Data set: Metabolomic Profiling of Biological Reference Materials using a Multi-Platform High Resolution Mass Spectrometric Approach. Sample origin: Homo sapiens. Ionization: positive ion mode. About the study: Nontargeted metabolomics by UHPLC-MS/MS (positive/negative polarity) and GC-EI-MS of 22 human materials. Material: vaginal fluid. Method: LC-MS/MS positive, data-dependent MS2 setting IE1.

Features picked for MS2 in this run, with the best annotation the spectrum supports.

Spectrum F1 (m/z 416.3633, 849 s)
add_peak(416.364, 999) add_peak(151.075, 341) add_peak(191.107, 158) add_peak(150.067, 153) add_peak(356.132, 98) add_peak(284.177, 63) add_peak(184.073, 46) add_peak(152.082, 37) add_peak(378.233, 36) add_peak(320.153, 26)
No confident match or formula.

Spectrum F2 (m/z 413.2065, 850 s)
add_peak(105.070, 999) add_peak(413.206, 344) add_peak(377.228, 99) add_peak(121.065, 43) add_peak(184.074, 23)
No confident match or formula.

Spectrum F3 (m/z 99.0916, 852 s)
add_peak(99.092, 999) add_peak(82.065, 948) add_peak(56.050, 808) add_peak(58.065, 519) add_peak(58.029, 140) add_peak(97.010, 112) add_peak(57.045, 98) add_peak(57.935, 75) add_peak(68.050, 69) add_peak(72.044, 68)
The ion is C5H11N2+.
Annotated peaks: 99.092 = C5H11N2+ precursor | 82.065 = C5H8N+ (NH3 lost) | 68.050 = C4H6N+ (CH5N lost) | 58.065 = C3H8N+ (C2H3N lost) | 57.045 = C2H5N2+ (C3H6 lost) | 56.050 = C3H6N+ (C2H5N lost)

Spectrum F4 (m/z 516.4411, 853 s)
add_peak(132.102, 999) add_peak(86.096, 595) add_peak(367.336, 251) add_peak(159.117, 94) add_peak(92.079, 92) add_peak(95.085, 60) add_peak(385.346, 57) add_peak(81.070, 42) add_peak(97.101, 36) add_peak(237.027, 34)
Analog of FA 22:3 amide of leucine; mass difference +68.0626, +C5H8. Formula C33H57NO3, [M+H]+. The formula is firmer than the structure.
Annotated peaks: 385.346 = C27H45O+ | 367.336 = C27H43+ | 159.117 = C12H15+ | 132.102 = C6H14NO2+ | 97.101 = C7H13+ | 95.085 = C7H11+ | 86.096 = C5H12N+ | 81.070 = C6H9+

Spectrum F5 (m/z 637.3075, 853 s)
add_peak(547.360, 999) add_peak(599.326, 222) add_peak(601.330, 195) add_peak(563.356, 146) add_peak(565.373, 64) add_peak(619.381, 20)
Unassigned.

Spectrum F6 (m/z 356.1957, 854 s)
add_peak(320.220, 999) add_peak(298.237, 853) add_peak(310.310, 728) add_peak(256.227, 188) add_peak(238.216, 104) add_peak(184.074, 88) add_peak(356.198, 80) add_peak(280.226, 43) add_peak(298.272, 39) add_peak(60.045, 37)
Unknown.

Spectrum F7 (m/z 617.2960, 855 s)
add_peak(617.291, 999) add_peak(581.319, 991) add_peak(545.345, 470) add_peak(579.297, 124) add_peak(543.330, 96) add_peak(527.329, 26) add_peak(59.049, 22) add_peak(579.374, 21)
No annotation.

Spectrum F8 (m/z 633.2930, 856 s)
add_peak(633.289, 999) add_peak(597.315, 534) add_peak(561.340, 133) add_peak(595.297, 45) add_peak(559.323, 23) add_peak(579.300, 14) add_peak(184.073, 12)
Unknown.

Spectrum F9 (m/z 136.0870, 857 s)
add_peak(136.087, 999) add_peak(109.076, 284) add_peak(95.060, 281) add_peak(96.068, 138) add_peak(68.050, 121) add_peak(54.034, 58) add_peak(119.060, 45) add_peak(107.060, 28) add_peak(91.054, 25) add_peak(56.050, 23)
The ion is C7H10N3+.
Annotated peaks: 136.087 = C7H10N3+ precursor | 119.060 = C7H7N2+ (NH3 lost) | 109.076 = C6H9N2+ (HCN lost) | 107.060 = C6H7N2+ (CH3N lost) | 95.060 = C5H7N2+ (C2H3N lost) | 68.050 = C4H6N+ (C3H4N2 lost) | 56.050 = C3H6N+ (C4H4N2 lost) | 54.034 = C3H4N+ (C4H6N2 lost)

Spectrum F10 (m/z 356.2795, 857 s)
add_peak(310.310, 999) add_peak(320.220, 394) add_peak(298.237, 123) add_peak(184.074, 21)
Unassigned.

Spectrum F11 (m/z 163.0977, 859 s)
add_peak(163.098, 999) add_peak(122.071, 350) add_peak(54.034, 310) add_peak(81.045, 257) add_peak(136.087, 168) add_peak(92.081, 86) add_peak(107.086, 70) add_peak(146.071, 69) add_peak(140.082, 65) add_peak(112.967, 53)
The ion is C8H11N4+.
Annotated peaks: 163.098 = C8H11N4+ precursor | 146.071 = C8H8N3+ (NH3 lost) | 136.087 = C7H10N3+ (HCN lost) | 122.071 = C6H8N3+ (C2H3N lost) | 81.045 = C4H5N2+ (C4H6N2 lost) | 54.034 = C3H4N+

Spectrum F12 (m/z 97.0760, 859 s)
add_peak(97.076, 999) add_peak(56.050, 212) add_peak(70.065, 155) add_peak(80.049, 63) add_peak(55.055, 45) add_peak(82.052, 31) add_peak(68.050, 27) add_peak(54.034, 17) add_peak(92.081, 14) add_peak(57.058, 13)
The ion is C5H9N2+.
Annotated peaks: 97.076 = C5H9N2+ precursor | 80.049 = C5H6N+ (NH3 lost) | 70.065 = C4H8N+ (HCN lost) | 68.050 = C4H6N+ (CH3N lost) | 56.050 = C3H6N+ (C2H3N lost) | 55.055 = C4H7+ (CH2N2 lost) | 54.034 = C3H4N+ (C2H5N lost)

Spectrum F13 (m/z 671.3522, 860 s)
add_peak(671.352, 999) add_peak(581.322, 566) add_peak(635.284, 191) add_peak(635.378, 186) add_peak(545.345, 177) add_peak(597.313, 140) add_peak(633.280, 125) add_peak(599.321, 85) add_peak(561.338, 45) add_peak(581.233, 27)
No confident match or formula.

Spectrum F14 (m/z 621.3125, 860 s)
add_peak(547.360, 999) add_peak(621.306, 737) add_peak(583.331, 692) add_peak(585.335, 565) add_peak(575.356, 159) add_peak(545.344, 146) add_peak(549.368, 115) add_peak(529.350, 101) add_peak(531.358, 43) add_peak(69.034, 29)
Unassigned.

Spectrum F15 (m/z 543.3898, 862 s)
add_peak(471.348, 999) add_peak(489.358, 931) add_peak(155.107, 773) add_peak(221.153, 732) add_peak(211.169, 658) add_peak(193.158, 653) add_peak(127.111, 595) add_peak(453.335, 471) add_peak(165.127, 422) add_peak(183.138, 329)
Ion C30H55O8+, likely [M+H]+ of C30H54O8; structure open. Class: Prenol lipids.
Annotated peaks: 489.358 = C30H49O5+ (3 H2O lost) | 471.348 = C30H47O4+ (H8O4 lost) | 453.335 = C30H45O3+ (H10O5 lost) | 221.153 = C14H21O2+ | 211.169 = C13H23O2+ | 193.158 = C13H21O+ | 183.138 = C11H19O2+ | 165.127 = C11H17O+ | 155.107 = C9H15O2+ | 127.111 = C8H15O+

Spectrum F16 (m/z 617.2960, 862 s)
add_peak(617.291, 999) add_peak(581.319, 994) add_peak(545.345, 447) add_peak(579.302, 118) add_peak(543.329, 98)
Not annotated.

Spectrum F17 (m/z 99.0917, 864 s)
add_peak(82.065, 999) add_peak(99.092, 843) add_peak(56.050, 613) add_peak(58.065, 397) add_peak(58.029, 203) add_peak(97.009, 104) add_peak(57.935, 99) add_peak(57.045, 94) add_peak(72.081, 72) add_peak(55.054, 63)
The ion is C5H11N2+.
Annotated peaks: 99.092 = C5H11N2+ precursor | 82.065 = C5H8N+ (NH3 lost) | 72.081 = C4H10N+ (HCN lost) | 58.065 = C3H8N+ (C2H3N lost) | 57.045 = C2H5N2+ (C3H6 lost) | 56.050 = C3H6N+ (C2H5N lost) | 55.054 = C4H7+ (CH4N2 lost)

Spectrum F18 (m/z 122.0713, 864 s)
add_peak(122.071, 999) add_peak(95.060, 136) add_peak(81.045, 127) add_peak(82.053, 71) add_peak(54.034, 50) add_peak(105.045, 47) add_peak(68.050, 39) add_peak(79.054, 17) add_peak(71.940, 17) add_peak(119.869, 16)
The ion is C6H8N3+.
Annotated peaks: 122.071 = C6H8N3+ precursor | 105.045 = C6H5N2+ (NH3 lost) | 95.060 = C5H7N2+ (HCN lost) | 81.045 = C4H5N2+ (C2H3N lost) | 68.050 = C4H6N+ (C2H2N2 lost) | 54.034 = C3H4N+ (C3H4N2 lost)

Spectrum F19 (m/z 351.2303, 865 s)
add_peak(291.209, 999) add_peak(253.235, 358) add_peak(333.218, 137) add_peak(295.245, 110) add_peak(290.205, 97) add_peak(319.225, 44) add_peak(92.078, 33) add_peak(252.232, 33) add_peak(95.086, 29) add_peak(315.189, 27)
No annotation.

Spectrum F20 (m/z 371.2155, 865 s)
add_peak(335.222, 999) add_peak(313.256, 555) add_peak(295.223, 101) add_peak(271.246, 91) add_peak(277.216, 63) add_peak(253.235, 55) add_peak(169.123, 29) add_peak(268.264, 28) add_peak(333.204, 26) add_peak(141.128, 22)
No confident match or formula.
